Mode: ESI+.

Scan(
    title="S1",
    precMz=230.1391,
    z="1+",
    ms2=[(230.1391, 1000, "precursor"), (124.0877, 280, "C6H10N3+ (loss of C6H6N2)"), (82.0654, 150, "C5H8N+ (loss of C7H8N4)"), (149.0813, 90, "C7H9N4+ (loss of C5H7N)"), (107.0584, 74), (189.1106, 70), (62.0587, 53), (57.0689, 52, "C4H9+ (loss of C8H7N5)"), (66.0339, 47, "C4H4N+ (loss of C8H12N4)"), (148.0872, 45, "C8H10N3+ (loss of C4H6N2)"), (58.0658, 44, "C3H8N+ (loss of C9H8N4)"), (102.0903, 43), (172.0872, 39, "C10H10N3+ (loss of C2H6N2)"), (42.0349, 23), (85.0989, 22), (43.0561, 19)]
)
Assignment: The ion is C12H16N5+. Class: Diazines. Confidence 0.94.

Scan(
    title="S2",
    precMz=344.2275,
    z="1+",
    ms2=[(89.0598, 1000, "C4H9O2+ (*CCOCCO)"), (133.0853, 381, "C6H13O3+ (*CCOCCOCCO)"), (45.0336, 318, "C2H5O+"), (45.0450, 183), (58.0649, 121), (327.1947, 79), (207.1712, 71), (87.0405, 71), (95.0847, 70, "C7H11+"), (88.0765, 51), (238.1721, 49), (189.1212, 48), (177.1086, 44), (105.0320, 41), (282.2540, 36), (210.1849, 24), (89.0105, 18), (64.9776, 16), (239.1426, 15)]
)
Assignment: Best structure, with high confidence: heptaethylene glycol, OCCOCCOCCOCCOCCOCCOCCO (C14H30O8, [M+NH4]+). Class: Organooxygen compounds. Confidence 0.95.
Chance of each structure for C14H30O8 [M+NH4]+: heptaethylene glycol, OCCOCCOCCOCCOCCOCCOCCO 0.95; something else 0.05

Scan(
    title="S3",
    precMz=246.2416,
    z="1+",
    ms2=[(246.2416, 1000, "precursor"), (57.0689, 350, "C4H9+ (loss of C10H23NO2)"), (70.0650, 285), (43.0546, 255, "C3H7+"), (228.2309, 191, "C14H30NO+ (loss of H2O)"), (55.0541, 185, "C4H7+ (loss of C10H25NO2)"), (106.0848, 151), (124.0875, 139), (148.0844, 118), (202.1583, 89), (230.0853, 69), (67.0534, 65, "C5H7+ (loss of C9H25NO2)"), (70.0863, 22)]
)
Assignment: The ion is C14H32NO2+. Class: Fatty Acyls. Confidence 1.00.

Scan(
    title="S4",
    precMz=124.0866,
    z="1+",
    ms2=[(124.0865, 1000, "precursor"), (42.0343, 991, "C2H4N+ (loss of C4H6N2)"), (83.0605, 673, "C4H7N2+ (loss of C2H3N)"), (107.0597, 113, "C6H7N2+ (loss of NH3)"), (77.0387, 99), (78.0337, 58, "C5H4N+ (loss of CH6N2)"), (66.0337, 58, "C4H4N+ (loss of C2H6N2)"), (43.0380, 56), (96.0775, 16), (106.0663, 11)]
)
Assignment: The ion is C6H10N3+. Possibly formed in the source. Confidence 1.00.

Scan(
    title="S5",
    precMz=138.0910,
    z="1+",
    ms2=[(138.0910, 1000, "precursor"), (121.0885, 494, "C8H11N+•"), (93.0700, 146, "C7H9+ (loss of CH3NO)"), (77.0388, 102, "C6H5+ (loss of C2H7NO)"), (95.0716, 84), (43.0182, 73, "C2H3O+ (loss of C6H9N)"), (41.0385, 41, "C3H5+ (loss of C5H7NO)"), (110.0975, 40), (79.0541, 31, "C6H7+ (loss of C2H5NO)"), (123.0658, 30), (55.0539, 20, "C4H7+ (loss of C4H5NO)"), (91.0530, 20), (96.0809, 19), (81.0595, 15), (42.0335, 14), (120.0790, 12), (94.0635, 6), (108.0814, 5)]
)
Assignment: C8H12NO+; most likely C8H11NO as [M+H]+. No structure assigned. Confidence 0.74.
Chance of each structure: 2,4,6-Trimethylpyridine 1-oxide, Cc1cc(C)[n+]([O-])c(C)c1 as [M+H]+ 0.25; 1-hydroxy-2,4,5-trimethylpyridin-1-ium, Cc1cc(C)[n+](O)cc1C as [M]+ 0.13; 1-hydroxy-2,3,6-trimethylpyridin-1-ium, Cc1ccc(C)[n+](O)c1C as [M]+ 0.09; 1-hydroxy-2,3,4-trimethylpyridin-1-ium, Cc1cc[n+](O)c(C)c1C as [M]+ 0.07; 2,3,5-trimethyl-1-oxidopyridin-1-ium, Cc1cc(C)c(C)[n+]([O-])c1 as [M+H]+ 0.04; something else 0.42

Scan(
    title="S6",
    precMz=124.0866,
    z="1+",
    ms2=[(124.0872, 1000, "precursor"), (42.0345, 439, "C2H4N+ (loss of C4H6N2)"), (83.0609, 390, "C4H7N2+ (loss of C2H3N)"), (66.0340, 167, "C4H4N+ (loss of C2H6N2)"), (107.0627, 131), (106.0644, 46), (97.0265, 35), (53.0385, 25, "C4H5+ (loss of C2H5N3)"), (109.0924, 18), (83.9070, 18), (83.0989, 7), (79.0541, 6), (77.0365, 6)]
)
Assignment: The ion is C6H10N3+. Possibly formed in the source. Confidence 1.00.

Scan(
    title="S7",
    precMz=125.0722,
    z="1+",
    ms2=[(84.0446, 1000, "C4H6NO+ (loss of C2H3N)"), (42.0340, 839, "C2H4N+ (loss of C4H5NO)"), (84.0615, 277), (43.0176, 147, "C2H3O+ (loss of C4H6N2)"), (41.0383, 125, "C3H5+ (loss of C3H4N2O)"), (91.0520, 112), (67.0162, 104), (109.0721, 52), (81.0437, 46, "C4H5N2+ (loss of C2H4O)"), (80.0481, 36), (57.0680, 31)]
)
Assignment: The ion is C6H9N2O+. Confidence 0.91.

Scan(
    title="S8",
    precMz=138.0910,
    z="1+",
    ms2=[(138.0904, 1000, "precursor"), (121.0883, 617, "C8H11N+•"), (95.0729, 125), (96.0797, 99, "C6H10N+ (loss of C2H2O)"), (43.0182, 92, "C2H3O+ (loss of C6H9N)"), (106.0650, 84, "C7H8N+ (loss of CH4O)"), (77.0396, 70), (94.0643, 64, "C6H8N+ (loss of C2H4O)"), (91.0545, 57, "C7H7+ (loss of CH5NO)"), (108.0821, 54), (81.0573, 47), (67.0536, 43, "C5H7+ (loss of C3H5NO)"), (110.0942, 39), (82.0648, 39, "C5H8N+ (loss of C3H4O)"), (79.0532, 34, "C6H7+ (loss of C2H5NO)"), (93.0700, 30, "C7H9+ (loss of CH3NO)"), (120.0555, 28), (120.0793, 28), (45.0347, 27), (123.0680, 23), (80.0479, 22), (121.1290, 18), (97.0719, 17), (123.0813, 15), (69.0684, 9), (94.0936, 7)]
)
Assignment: C8H12NO+; most likely C8H11NO as [M+H]+. No structure assigned. Confidence 0.72.
Chance of each structure: 2,4,6-Trimethylpyridine 1-oxide, Cc1cc(C)[n+]([O-])c(C)c1 as [M+H]+ 0.25; 1-hydroxy-2,4,5-trimethylpyridin-1-ium, Cc1cc(C)[n+](O)cc1C as [M]+ 0.13; 1-hydroxy-2,3,6-trimethylpyridin-1-ium, Cc1ccc(C)[n+](O)c1C as [M]+ 0.09; 1-hydroxy-2,3,4-trimethylpyridin-1-ium, Cc1cc[n+](O)c(C)c1C as [M]+ 0.07; 2,3,5-trimethyl-1-oxidopyridin-1-ium, Cc1cc(C)c(C)[n+]([O-])c1 as [M+H]+ 0.04; something else 0.42

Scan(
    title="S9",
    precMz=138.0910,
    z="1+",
    ms2=[(138.0910, 1000, "precursor"), (121.0884, 697, "C8H11N+•"), (79.0545, 218, "C6H7+ (loss of C2H5NO)"), (67.0542, 174, "C5H7+ (loss of C3H5NO)"), (110.0977, 174), (43.0189, 131, "C2H3O+ (loss of C6H9N)"), (95.0737, 120), (96.0802, 119, "C6H10N+ (loss of C2H2O)"), (69.0698, 90, "C5H9+ (loss of C3H3NO)"), (97.0647, 67, "C6H9O+ (loss of C2H3N)"), (106.0647, 51, "C7H8N+ (loss of CH4O)"), (83.0600, 51), (94.0644, 46, "C6H8N+ (loss of C2H4O)"), (77.0404, 39), (68.0494, 34, "C4H6N+ (loss of C4H6O)"), (94.0288, 32, "C5H4NO+ (loss of C3H8)"), (108.0801, 31, "C7H10N+ (loss of CH2O)"), (136.0743, 27), (97.0847, 13), (110.1337, 7)]
)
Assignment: The ion is C8H12NO+. Confidence 1.00.
Chance of each structure: 2,4,6-Trimethylpyridine 1-oxide, Cc1cc(C)[n+]([O-])c(C)c1 as [M+H]+ 0.11; 1-hydroxy-3,4,5-trimethylpyridin-1-ium, Cc1c[n+](O)cc(C)c1C as [M]+ 0.10; 1-hydroxy-2,3,6-trimethylpyridin-1-ium, Cc1ccc(C)[n+](O)c1C as [M]+ 0.09; 1-hydroxy-2,3,4-trimethylpyridin-1-ium, Cc1cc[n+](O)c(C)c1C as [M]+ 0.05; something else 0.65

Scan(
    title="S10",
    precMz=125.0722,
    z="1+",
    ms2=[(42.0345, 1000, "C2H4N+ (loss of C4H5NO)"), (84.0433, 508, "C4H6NO+ (loss of C2H3N)"), (43.0190, 413), (125.0710, 246, "precursor"), (84.0621, 116), (55.0173, 73, "C3H3O+ (loss of C3H6N2)"), (84.0792, 67), (80.0485, 65, "C5H6N+ (loss of CH3NO)"), (97.0270, 54), (70.0638, 44), (42.0626, 22)]
)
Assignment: The ion is C6H9N2O+. Confidence 0.91.

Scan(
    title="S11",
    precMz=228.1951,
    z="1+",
    ms2=[(69.0698, 1000, "C5H9+ (loss of C8H17NO2)"), (67.0557, 865), (83.0861, 834, "C6H11+ (loss of C7H15NO2)"), (55.0543, 828, "C4H7+ (loss of C9H19NO2)"), (81.0686, 765, "C6H9+ (loss of C7H17NO2)"), (56.0598, 710), (85.0913, 534), (79.0531, 517, "C6H7+ (loss of C7H19NO2)"), (109.0990, 345), (145.0640, 320), (95.0868, 314), (43.0174, 304, "C2H3O+ (loss of C11H23NO)"), (122.0642, 184), (57.0686, 164, "C4H9+ (loss of C9H17NO2)"), (119.0850, 160, "C9H11+ (loss of C4H15NO2)"), (109.0635, 106, "C7H9O+ (loss of C6H17NO)"), (123.1153, 90), (67.0934, 40), (81.1000, 38), (55.0844, 31), (110.1031, 28), (151.1404, 21), (69.1031, 21)]
)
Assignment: The ion is C13H26NO2+. Confidence 1.00.

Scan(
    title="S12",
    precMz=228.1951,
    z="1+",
    ms2=[(67.0547, 1000, "C5H7+ (loss of C8H19NO2)"), (95.0859, 938, "C7H11+ (loss of C6H15NO2)"), (81.0695, 517, "C6H9+ (loss of C7H17NO2)"), (97.1000, 467, "C7H13+ (loss of C6H13NO2)"), (85.0633, 434), (111.0452, 255), (109.1004, 203, "C8H13+ (loss of C5H13NO2)"), (43.0539, 179, "C3H7+ (loss of C10H19NO2)"), (99.0786, 158), (83.0844, 138, "C6H11+ (loss of C7H15NO2)"), (70.0724, 134), (133.1031, 125), (60.0434, 106, "C2H6NO+ (loss of C11H20O)"), (211.1882, 100), (139.8176, 70), (67.0751, 58), (184.1679, 57, "C11H22NO+ (loss of C2H4O)"), (212.0630, 52), (210.0859, 35), (57.0685, 26), (43.0651, 24), (111.0739, 14), (85.1035, 14)]
)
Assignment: The ion is C13H26NO2+. Confidence 1.00.

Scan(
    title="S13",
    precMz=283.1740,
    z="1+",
    ms2=[(45.0343, 1000, "C2H5O+"), (89.0590, 371, "C4H9O2+ (*CCOCCO)"), (133.0855, 128, "C6H13O3+ (*CCOCCOCCO)"), (177.0856, 119), (73.0401, 85), (178.0882, 50), (107.0835, 48), (87.0456, 38), (255.2453, 29), (195.1156, 15), (185.0757, 12)]
)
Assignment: Best structure, with high confidence: Hexaethylene glycol, OCCOCCOCCOCCOCCOCCO (C12H26O7, [M+H]+). Class: Organooxygen compounds. Confidence 0.95.
Chance of each structure for C12H26O7 [M+H]+: Hexaethylene glycol, OCCOCCOCCOCCOCCOCCO 0.95; something else 0.05

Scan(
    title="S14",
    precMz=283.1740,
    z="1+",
    ms2=[(45.0343, 1000, "C2H5O+"), (89.0594, 357, "C4H9O2+ (*CCOCCO)"), (177.0856, 125), (133.0853, 65, "C6H13O3+ (*CCOCCOCCO)"), (95.0857, 51, "C7H11+ (loss of C5H16O7)"), (83.0129, 44, "C4H3O2+"), (71.0852, 42, "C5H11+"), (43.0178, 34), (97.1027, 28), (111.0797, 26), (69.0704, 26), (167.0680, 22), (113.0594, 20), (73.0410, 18), (121.0983, 17), (57.0685, 14), (140.1057, 12)]
)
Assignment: Best structure, with high confidence: Hexaethylene glycol, OCCOCCOCCOCCOCCOCCO (C12H26O7, [M+H]+). Class: Organooxygen compounds. Confidence 0.94.
Chance of each structure for C12H26O7 [M+H]+: Hexaethylene glycol, OCCOCCOCCOCCOCCOCCO 0.94; something else 0.06

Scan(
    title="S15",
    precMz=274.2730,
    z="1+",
    ms2=[(274.2727, 1000, "precursor"), (88.0751, 164, "C4H10NO+ (loss of C12H26O)"), (57.0696, 119, "C4H9+"), (70.0646, 118, "C4H8N+"), (106.0865, 101, "C4H12NO2+ (loss of C12H24)"), (69.0699, 62, "C5H9+"), (239.1213, 40), (104.0700, 34, "C4H10NO2+ (loss of C12H26)"), (44.0500, 33, "C2H6N+"), (71.0858, 31, "C5H11+"), (58.0641, 21, "C3H8N+"), (155.0783, 21), (125.0606, 20), (256.2549, 20), (42.0350, 18), (187.0408, 18), (69.0459, 17), (55.0535, 17, "C4H7+"), (188.1033, 16), (105.0676, 15), (43.0191, 12), (107.1362, 12), (43.0544, 8, "C3H7+"), (230.2457, 6), (225.1084, 5)]
)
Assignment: The ion is C16H36NO2+. Class: Organonitrogen compounds. Confidence 1.00.
Chance of each structure: Palmitic acid, CCCCCCCCCCCCCCCC(=O)O as [M+NH4]+ 0.30; Lauryldiethanolamine, CCCCCCCCCCCCN(CCO)CCO as [M+H]+ 0.14; something else 0.56

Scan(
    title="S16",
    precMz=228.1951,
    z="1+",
    ms2=[(95.0850, 1000, "C7H11+ (loss of C6H15NO2)"), (85.0633, 534), (107.0859, 355, "C8H11+ (loss of C5H15NO2)"), (121.1032, 318), (69.0717, 252), (67.0531, 172, "C5H7+ (loss of C8H19NO2)"), (109.1031, 106), (57.0342, 79, "C3H5O+ (loss of C10H21NO)"), (146.0999, 74), (175.1463, 69), (69.0868, 62), (83.0867, 51), (85.1006, 29)]
)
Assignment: The ion is C13H26NO2+. Confidence 0.98.

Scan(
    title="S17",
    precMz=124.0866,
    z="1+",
    ms2=[(42.0344, 1000, "C2H4N+ (loss of C4H6N2)"), (124.0863, 904, "precursor"), (83.0599, 467, "C4H7N2+ (loss of C2H3N)"), (107.0599, 64, "C6H7N2+ (loss of NH3)"), (66.0349, 57), (43.0181, 55), (106.0640, 39), (79.0532, 31)]
)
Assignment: The ion is C6H10N3+. Possibly formed in the source. Confidence 1.00.

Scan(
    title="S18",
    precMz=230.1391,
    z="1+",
    ms2=[(230.1396, 1000, "precursor"), (124.0871, 235, "C6H10N3+ (loss of C6H6N2)"), (149.0823, 149, "C7H9N4+ (loss of C5H7N)"), (148.0865, 138, "C8H10N3+ (loss of C4H6N2)"), (42.0352, 107), (82.0651, 106, "C5H8N+ (loss of C7H8N4)"), (107.0583, 68), (212.2348, 45), (109.1004, 33, "C8H13+ (loss of C4H3N5)"), (66.0307, 33), (102.0887, 30), (62.0569, 21), (189.1106, 20), (43.0543, 20, "C3H7+ (loss of C9H9N5)"), (132.0620, 9), (124.1279, 5)]
)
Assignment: The ion is C12H16N5+. Class: Diazines. Confidence 0.94.

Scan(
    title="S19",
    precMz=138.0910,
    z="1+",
    ms2=[(138.0911, 1000, "precursor"), (121.0885, 484, "C8H11N+•"), (95.0722, 220), (94.0635, 97), (41.0394, 65, "C3H5+ (loss of C5H7NO)"), (120.0797, 52, "C8H10N+ (loss of H2O)"), (80.0495, 49, "C5H6N+ (loss of C3H6O)"), (79.0539, 46, "C6H7+ (loss of C2H5NO)"), (91.0534, 44, "C7H7+ (loss of CH5NO)"), (96.0806, 41, "C6H10N+ (loss of C2H2O)"), (93.0686, 39, "C7H9+ (loss of CH3NO)"), (56.0504, 27, "C3H6N+ (loss of C5H6O)"), (82.0649, 27, "C5H8N+ (loss of C3H4O)"), (67.0523, 23), (123.0659, 23), (51.0217, 16), (110.0936, 10), (94.0932, 9)]
)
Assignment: C8H12NO+; most likely C8H11NO as [M+H]+. No structure assigned. Confidence 0.73.
Chance of each structure: 2,4,6-Trimethylpyridine 1-oxide, Cc1cc(C)[n+]([O-])c(C)c1 as [M+H]+ 0.25; 1-hydroxy-2,4,5-trimethylpyridin-1-ium, Cc1cc(C)[n+](O)cc1C as [M]+ 0.13; 1-hydroxy-2,3,6-trimethylpyridin-1-ium, Cc1ccc(C)[n+](O)c1C as [M]+ 0.09; 1-hydroxy-2,3,4-trimethylpyridin-1-ium, Cc1cc[n+](O)c(C)c1C as [M]+ 0.07; 2,3,5-trimethyl-1-oxidopyridin-1-ium, Cc1cc(C)c(C)[n+]([O-])c1 as [M+H]+ 0.04; something else 0.42

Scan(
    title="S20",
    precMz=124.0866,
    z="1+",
    ms2=[(124.0870, 1000, "precursor"), (42.0343, 806, "C2H4N+ (loss of C4H6N2)"), (83.0606, 679, "C4H7N2+ (loss of C2H3N)"), (107.0604, 255, "C6H7N2+ (loss of NH3)"), (66.0333, 65, "C4H4N+ (loss of C2H6N2)"), (56.0570, 59), (106.0638, 48), (43.0175, 35), (109.0490, 18), (122.0202, 16), (56.0415, 13), (97.0272, 11)]
)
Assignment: The ion is C6H10N3+. Possibly formed in the source. Confidence 1.00.

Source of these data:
Species: Homo sapiens
Mass spectrometer: 6545 Q-TOF LC/MS
Dataset: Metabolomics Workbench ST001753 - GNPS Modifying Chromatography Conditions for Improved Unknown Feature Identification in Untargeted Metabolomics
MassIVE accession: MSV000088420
